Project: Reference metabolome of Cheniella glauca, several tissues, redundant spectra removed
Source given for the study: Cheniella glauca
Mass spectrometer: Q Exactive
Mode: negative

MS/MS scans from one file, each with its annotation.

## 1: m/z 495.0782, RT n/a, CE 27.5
109.0283 = 18 | 111.0076 = 15 | 123.0077 = 18
125.0235 = 23 [C6H5O3-] | 139.0024 = 17 | 151.0029 = 24
169.0137 = 22 [C7H5O5-] | 178.9976 = 35 | 187.0394 = 15 [C11H7O3-]
203.0347 = 13 [C11H7O4-] | 215.0340 = 14 [C12H7O4-] | 232.0369 = 12 [C12H8O5-•]
243.0296 = 22 [C13H7O5-] | 259.0247 = 14 [C13H7O6-] | 271.0240 = 31
287.0195 = 48 | 299.0195 = 23 | 315.0146 = 100
332.0177 = 16 [C15H8O9-•] | 333.0247 = 13 [C15H9O9-] | 395.0966 = 13
495.0777 = 80 [precursor]
-> C21H19O14-; most likely C21H20O14 as [M-H]-. No structure assigned.

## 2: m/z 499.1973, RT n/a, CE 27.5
57.0331 = 13 | 59.0125 = 9 | 83.0125 = 9
109.0284 = 28 | 123.0441 = 13 | 125.0233 = 94
137.0234 = 83 | 145.0285 = 18 | 151.0389 = 14
159.0441 = 12 | 161.0597 = 10 | 183.1383 = 39 [C11H19O2-]
187.0389 = 10 | 203.0706 = 19 [C12H11O3-] | 227.1285 = 52 [C12H19O4-]
245.0816 = 21 [C14H13O4-] | 253.0499 = 12 [C15H9O4-] | 271.0610 = 39 [C15H11O5-]
289.0717 = 100 [C15H13O6-] | 349.1660 = 10 [C19H25O6-] | 455.2067 = 20 [C26H31O7-]
499.2020 = 13 [precursor]
-> C27H31O9-; most likely C27H32O9 as [M-H]-. No structure assigned.

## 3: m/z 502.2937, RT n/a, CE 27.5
59.0125 = 1 | 78.9577 = 7 | 168.0423 = 2
224.0692 = 1 | 242.0795 = 3 | 277.2169 = 100 [C18H29O2-]
278.2205 = 8 | 502.2938 = 7 [precursor]
-> C25H45NO7P-; most likely C25H46NO7P as [M-H]-. No structure assigned.
Chance of each structure for C25H46NO7P [M-H]-: CCC=CCC=CCC=CCCCCCCCC(=O)OCC(O)COP(=O)(O)OCCN(C)C: 43% | none of these: 57%

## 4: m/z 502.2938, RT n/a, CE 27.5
59.0124 = 1 | 78.9577 = 27 | 152.9948 = 3
168.0421 = 4 | 224.0686 = 12 [C7H15NO5P-] | 242.0793 = 2
277.2170 = 100 [C18H29O2-] | 278.2204 = 9 | 502.2940 = 25 [precursor]
-> C25H45NO7P-; most likely C25H46NO7P as [M-H]-. No structure assigned. Likely class: Glycerophospholipids.
Chance of each structure for C25H46NO7P [M-H]-: CCC=CCC=CCC=CCCCCCCCC(=O)OCC(O)COP(=O)(O)OCCN(C)C: 43% | none of these: 57%

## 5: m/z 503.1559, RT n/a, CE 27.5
59.0123 = 2 | 70.0688 = 2 | 72.9918 = 1
79.0176 = 8 | 91.0540 = 2 | 93.0332 = 5
111.0439 = 3 | 119.0491 = 34 | 120.0524 = 1
125.0233 = 1 | 135.0440 = 13 | 145.0281 = 1
151.0390 = 2 | 179.0341 = 29 [C9H7O4-] | 180.0373 = 1
193.0498 = 3 | 197.0449 = 1 | 205.0495 = 4
299.0922 = 100 [C17H15O5-] | 300.0956 = 8 | 341.1022 = 3
406.0536 = 1
-> C25H27O11-; most likely C25H28O11 as [M-H]-. No structure assigned.

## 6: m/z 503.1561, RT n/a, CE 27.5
59.0126 = 4 | 71.0126 = 4 | 119.0493 = 4
239.0708 = 3 | 253.0515 = 3 | 254.0582 = 4
255.0661 = 9 [C15H11O4-] | 269.0818 = 12 [C16H13O4-] | 282.0535 = 33 [C16H10O5-•]
283.0610 = 55 [C16H11O5-] | 284.0644 = 4 | 297.0768 = 38 [C17H13O5-]
298.0842 = 21 [C17H14O5-•] | 299.0919 = 7 [C17H15O5-] | 311.0564 = 9 [C17H11O6-]
313.1080 = 3 | 325.0717 = 45 [C18H13O6-] | 326.0790 = 27 [C18H14O6-•]
340.0951 = 21 [C19H16O6-•] | 341.1028 = 100 [C19H17O6-] | 342.1063 = 9
503.1556 = 34 [precursor]
-> C25H27O11-; most likely C25H28O11 as [M-H]-. No structure assigned.
Chance of each structure for C25H28O11 [M-H]-: COc1ccc(-c2oc3c(C)c(OC)c(C)c(O)c3c(=O)c2OC2OC(CO)C(O)C(O)C2O)cc1 (in silico): 13% | none of these: 87%

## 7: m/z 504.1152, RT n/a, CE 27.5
109.0283 = 36 | 137.0234 = 34 | 148.0156 = 89
149.0236 = 52 [C8H5O3-] | 151.0029 = 23 | 162.0186 = 32
164.0343 = 32 | 177.0185 = 100 [C9H5O4-] | 186.0189 = 26
202.9980 = 32 | 204.0295 = 73 [C10H6NO4-] | 230.0088 = 49
271.0247 = 36 | 299.0197 = 28 | 317.0297 = 44 [C15H9O8-]
322.0355 = 26 | 340.0453 = 62 | 358.0567 = 25 [C17H12NO8-]
368.0986 = 68 [C16H18NO9-] | 394.0777 = 98 [C17H16NO10-] | 486.1041 = 24 [C23H20NO11-]
504.1151 = 96 [precursor]
-> C23H22NO12-; most likely C23H23NO12 as [M-H]-. No structure assigned.

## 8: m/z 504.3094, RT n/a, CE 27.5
78.9577 = 23 | 152.9949 = 3 | 168.0422 = 4
224.0687 = 9 [C7H15NO5P-] | 242.0795 = 2 | 279.2327 = 100 [C18H31O2-]
280.2361 = 10 | 504.3094 = 23 [precursor]
-> C25H47NO7P-; most likely C25H48NO7P as [M-H]-. No structure assigned.
Chance of each structure for C25H48NO7P [M-H]-: CCCCCC=CCC=CCCCCCCCC(=O)OCC(O)COP(=O)(O)OCCN(C)C (in silico): 13% | CCCCCC=CCC=CCCCCCCCC(=O)OC(CO)COP(=O)(O)OCCN(C)C: 13% | none of these: 74%

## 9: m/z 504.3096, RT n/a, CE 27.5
78.9577 = 7 | 152.9950 = 2 | 168.0423 = 2
242.0791 = 3 | 277.2173 = 4 [C18H29O2-] | 279.2328 = 100 [C18H31O2-]
280.2362 = 9 | 504.3098 = 7 [precursor]
-> C25H47NO7P-; most likely C25H48NO7P as [M-H]-. No structure assigned.
Chance of each structure for C25H48NO7P [M-H]-: CCCCCC=CCC=CCCCCCCCC(=O)OCC(O)COP(=O)(O)OCCN(C)C (in silico): 13% | CCCCCC=CCC=CCCCCCCCC(=O)OC(CO)COP(=O)(O)OCCN(C)C: 13% | none of these: 74%

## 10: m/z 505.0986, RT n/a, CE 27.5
65.0019 = 2 | 107.0127 = 3 | 108.0204 = 2
109.0285 = 2 | 121.0282 = 2 | 151.0025 = 9
163.0031 = 3 | 178.9979 = 5 | 226.0268 = 4
227.0342 = 4 [C13H7O4-] | 243.0296 = 18 [C13H7O5-] | 254.0217 = 5
255.0296 = 25 | 256.0338 = 2 | 271.0247 = 83
272.0292 = 8 | 299.0197 = 2 | 300.0273 = 100 [C15H8O7-•]
301.0345 = 43 [C15H9O7-] | 302.0383 = 2 | 463.0879 = 3
505.0986 = 85 [precursor]
-> Neutral formula C23H22O13 ([M-H]-); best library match Quercetin-3-O-glucosyl-6''-acetate, SMILES CC(=O)OCC1OC(Oc2c(-c3ccc(O)c(O)c3)oc3cc(O)cc(O)c3c2=O)C(O)C(O)C1O. Stereochemistry is not determined.

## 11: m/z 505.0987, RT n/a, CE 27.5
59.0125 = 4 | 121.0282 = 3 | 125.0232 = 4
151.0027 = 7 | 160.0518 = 6 | 163.0029 = 3
163.0390 = 3 | 175.0755 = 6 | 178.9979 = 5
226.0268 = 3 | 227.0345 = 4 [C13H7O4-] | 243.0295 = 15 [C13H7O5-]
254.0220 = 4 | 255.0296 = 27 | 256.0329 = 3
271.0246 = 73 | 272.0289 = 7 | 300.0272 = 100 [C15H8O7-•]
301.0341 = 33 | 329.1391 = 20 | 463.0872 = 5
505.0986 = 66 [precursor]
-> Neutral formula C23H22O13 ([M-H]-); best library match Quercetin-3-O-glucosyl-6''-acetate, SMILES CC(=O)OCC1OC(Oc2c(-c3ccc(O)c(O)c3)oc3cc(O)cc(O)c3c2=O)C(O)C(O)C1O. No standard was run, so an isomer is possible.

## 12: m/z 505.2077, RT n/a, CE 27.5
59.0125 = 94 | 71.0125 = 23 | 73.0281 = 16
85.0281 = 20 | 89.0231 = 23 | 101.0232 = 22
103.0389 = 20 | 119.0339 = 10 | 160.0521 = 17 [C10H8O2-•]
163.0599 = 9 | 172.0519 = 11 | 173.0600 = 11 [C11H9O2-]
189.0549 = 17 [C11H9O3-] | 190.0628 = 22 [C11H10O3-•] | 205.0863 = 20 [C12H13O3-]
255.0294 = 12 | 271.0246 = 12 | 296.1050 = 15 [C18H16O4-•]
300.0269 = 14 [C15H8O7-•] | 311.1281 = 20 [C19H19O4-] | 341.1389 = 100 [C20H21O5-]
505.2070 = 18 [precursor]
-> C26H33O10-; most likely C26H34O10 as [M-H]-. No structure assigned.

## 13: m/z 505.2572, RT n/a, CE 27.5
59.0124 = 2 | 78.9577 = 27 | 96.9685 = 2
152.9949 = 41 [C3H6O5P-] | 153.9983 = 1 | 171.0060 = 2
227.0321 = 7 [C6H12O7P-] | 245.0428 = 1 | 277.2170 = 100 [C18H29O2-]
278.2205 = 9 | 279.2329 = 5 [C18H31O2-] | 280.2364 = 8
413.2117 = 1 | 505.2571 = 65 [precursor]
-> LPG 18:3, C24H43O9P, [M-H]-; lysophosphatidylglycerol by its class-specific fragments.

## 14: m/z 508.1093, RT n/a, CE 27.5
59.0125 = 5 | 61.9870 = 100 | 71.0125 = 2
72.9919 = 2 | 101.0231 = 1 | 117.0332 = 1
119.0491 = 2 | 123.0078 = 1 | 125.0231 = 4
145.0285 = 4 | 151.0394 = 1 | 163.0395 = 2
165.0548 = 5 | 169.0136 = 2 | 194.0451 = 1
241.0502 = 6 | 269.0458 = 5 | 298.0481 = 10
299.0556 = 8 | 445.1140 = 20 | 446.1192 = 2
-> No annotation.

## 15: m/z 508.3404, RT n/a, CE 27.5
78.9577 = 19 | 152.9949 = 2 | 168.0422 = 3
224.0688 = 9 [C7H15NO5P-] | 242.0792 = 2 | 283.2640 = 100 [C18H35O2-]
284.2674 = 10 | 508.3404 = 27 [precursor]
-> C25H51NO7P-; most likely C25H52NO7P as [M-H]-. No structure assigned. Likely class: Glycerophospholipids.
Chance of each structure for C25H52NO7P [M-H]-: CCCCCCCCCCCCCCCCCC(=O)OCC(O)COP(=O)(O)OCCN(C)C: 47% | none of these: 53%

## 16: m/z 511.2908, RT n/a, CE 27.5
59.0124 = 1 | 81.0332 = 2 | 83.0490 = 5
84.0204 = 1 | 125.0956 = 2 | 135.0804 = 2
163.1123 = 4 | 165.1275 = 2 | 171.1017 = 29 [C9H15O3-]
172.1052 = 1 | 185.1174 = 2 | 209.1176 = 100 [C12H17O3-]
210.1213 = 6 | 221.1175 = 1 | 227.1284 = 10 [C12H19O4-]
247.1336 = 8 [C15H19O3-] | 265.1435 = 3 | 375.2156 = 1
401.2338 = 1 | 449.2531 = 3 | 475.2713 = 3
493.2810 = 2
-> C27H43O9-; most likely C27H44O9 as [M-H]-. No structure assigned.

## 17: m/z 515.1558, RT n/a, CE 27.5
59.0124 = 9 | 107.0129 = 2 | 145.0284 = 4
151.0027 = 10 | 159.0441 = 7 | 178.9983 = 6
199.0390 = 5 | 227.0346 = 4 | 243.0296 = 6 [C13H7O5-]
255.0300 = 8 | 271.0247 = 50 | 272.0294 = 4
299.0196 = 100 | 300.0268 = 35 [C15H8O7-•] | 301.0335 = 4
323.0924 = 7 [C19H15O5-] | 339.0871 = 4 | 368.0899 = 38 [C20H16O7-•]
369.0967 = 17 | 446.0857 = 27 [C21H18O11-•] | 447.0909 = 3
515.1566 = 38 [precursor]
-> C26H27O11-; most likely C26H28O11 as [M-H]-. No structure assigned.

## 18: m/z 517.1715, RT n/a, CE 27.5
59.0126 = 2 | 71.0125 = 1 | 79.0176 = 1
93.0332 = 1 | 119.0491 = 99 | 120.0525 = 4
125.0598 = 5 | 145.0287 = 2 | 149.0600 = 7 [C9H9O2-]
150.0313 = 6 | 163.0389 = 1 | 177.0183 = 1
177.0548 = 5 [C10H9O3-] | 178.0263 = 20 [C9H6O4-•] | 179.0314 = 1
193.0499 = 27 [C10H9O4-] | 207.0654 = 1 | 211.0607 = 3
238.0479 = 2 | 298.0847 = 2 | 313.1080 = 100 [C18H17O5-]
314.1114 = 9
-> The ion is C26H29O11-.

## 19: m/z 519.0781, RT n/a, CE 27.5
59.0125 = 10 | 71.0125 = 11 | 107.0128 = 11
119.0491 = 33 | 123.0076 = 10 | 125.0234 = 34
151.0026 = 22 | 161.0230 = 11 | 163.0392 = 40 [C9H7O3-]
169.0133 = 45 [C7H5O5-] | 178.9979 = 12 | 243.0287 = 11
255.0289 = 21 | 271.0241 = 51 | 283.0463 = 20 [C12H11O8-]
287.0206 = 8 | 300.0274 = 87 [C15H8O7-•] | 301.0345 = 59 [C15H9O7-]
315.0149 = 21 | 447.0933 = 100 [C21H19O11-] | 448.0944 = 11
519.0757 = 18 [precursor]
-> C23H19O14-; most likely C23H20O14 as [M-H]-. No structure assigned.

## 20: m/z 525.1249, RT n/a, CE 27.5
71.0125 = 7 | 107.0125 = 11 | 123.0076 = 15
125.0234 = 70 | 148.0156 = 13 | 151.0031 = 7
153.0547 = 11 [C8H9O3-] | 163.0393 = 17 [C9H7O3-] | 166.0263 = 7
169.0133 = 100 [C7H5O5-] | 178.0263 = 13 [C9H6O4-•] | 181.0499 = 22 [C9H9O4-]
193.0498 = 13 [C10H9O4-] | 211.0241 = 6 [C9H7O6-] | 211.0605 = 12 [C10H11O5-]
271.0461 = 6 [C11H11O8-] | 313.0564 = 90 [C13H13O9-] | 465.1040 = 22 [C21H21O12-]
495.1141 = 26 [C22H23O13-] | 507.1138 = 61 [C23H23O13-] | 508.1146 = 6
525.1252 = 46 [precursor]
-> The ion is C23H25O14-.

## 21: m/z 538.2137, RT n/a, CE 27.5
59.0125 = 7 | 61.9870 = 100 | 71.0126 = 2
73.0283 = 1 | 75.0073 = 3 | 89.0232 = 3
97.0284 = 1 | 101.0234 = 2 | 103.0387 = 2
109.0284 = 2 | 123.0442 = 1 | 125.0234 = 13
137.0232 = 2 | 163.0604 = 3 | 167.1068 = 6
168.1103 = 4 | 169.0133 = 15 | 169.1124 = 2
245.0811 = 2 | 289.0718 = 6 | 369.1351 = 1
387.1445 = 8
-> No confident match or formula.

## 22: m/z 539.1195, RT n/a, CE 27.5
59.0125 = 6 | 71.0124 = 6 | 72.9917 = 3
101.0232 = 3 | 107.0127 = 7 | 111.0075 = 2
123.0077 = 8 | 125.0233 = 43 | 139.0028 = 4
151.0029 = 7 | 168.0057 = 3 | 169.0133 = 55 [C7H5O5-]
180.0572 = 5 | 181.0649 = 12 | 183.0442 = 7 [C12H7O2-]
211.1334 = 12 | 225.0552 = 100 [C14H9O3-] | 226.0583 = 8
313.0563 = 46 [C13H13O9-] | 314.0601 = 4 | 377.0663 = 4
539.1192 = 77 [precursor]
-> The ion is C27H23O12-.

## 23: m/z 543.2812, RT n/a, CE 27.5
59.0125 = 17 | 71.0125 = 12 | 89.0231 = 9
97.0645 = 5 | 101.0232 = 12 | 113.0232 = 5
125.0962 = 5 | 161.0443 = 5 | 163.1119 = 6 [C11H15O-]
185.1174 = 7 [C10H17O3-] | 191.1431 = 8 | 209.1176 = 22 [C12H17O3-]
225.1130 = 4 [C12H17O4-] | 237.1126 = 11 [C13H17O4-] | 245.1906 = 16 [C17H25O-]
253.0925 = 40 [C9H17O8-] | 263.2009 = 5 [C17H27O2-] | 289.1808 = 82 [C18H25O3-]
290.1839 = 8 | 307.1912 = 100 [C18H27O4-] | 308.1944 = 10
543.2803 = 7 [precursor]
-> The ion is C27H43O11-.

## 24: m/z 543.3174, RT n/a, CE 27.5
59.0124 = 2 | 81.0332 = 1 | 83.0128 = 2
83.0489 = 4 | 84.0205 = 1 | 125.0960 = 2
163.1119 = 3 | 165.1274 = 10 | 183.1383 = 100 [C11H19O2-]
184.1413 = 5 | 209.1177 = 67 [C12H17O3-] | 210.1209 = 4
227.1285 = 18 [C12H19O4-] | 228.1314 = 1 | 283.1529 = 1
301.1660 = 5 [C15H25O6-] | 307.1921 = 1 | 467.3010 = 2
493.2823 = 1 | 511.2185 = 2 | 511.2906 = 24 [C27H43O9-]
512.2918 = 4
-> C28H47O10-; most likely C28H48O10 as [M-H]-. No structure assigned.

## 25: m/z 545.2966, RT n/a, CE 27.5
59.0125 = 15 | 71.0125 = 12 | 89.0232 = 11
101.0232 = 12 | 111.0804 = 19 | 113.0233 = 6
161.0447 = 6 [C6H9O5-] | 169.1223 = 7 | 197.1175 = 96 [C11H17O3-]
198.1208 = 6 | 199.1333 = 6 [C11H19O3-] | 211.1332 = 9 [C12H19O3-]
253.0924 = 51 [C9H17O8-] | 263.2014 = 5 [C17H27O2-] | 265.1805 = 4
271.0245 = 5 | 291.1965 = 28 [C18H27O3-] | 300.0268 = 5
301.0342 = 5 | 309.2068 = 100 [C18H29O4-] | 310.2100 = 9
447.0936 = 9
-> The ion is C27H45O11-.
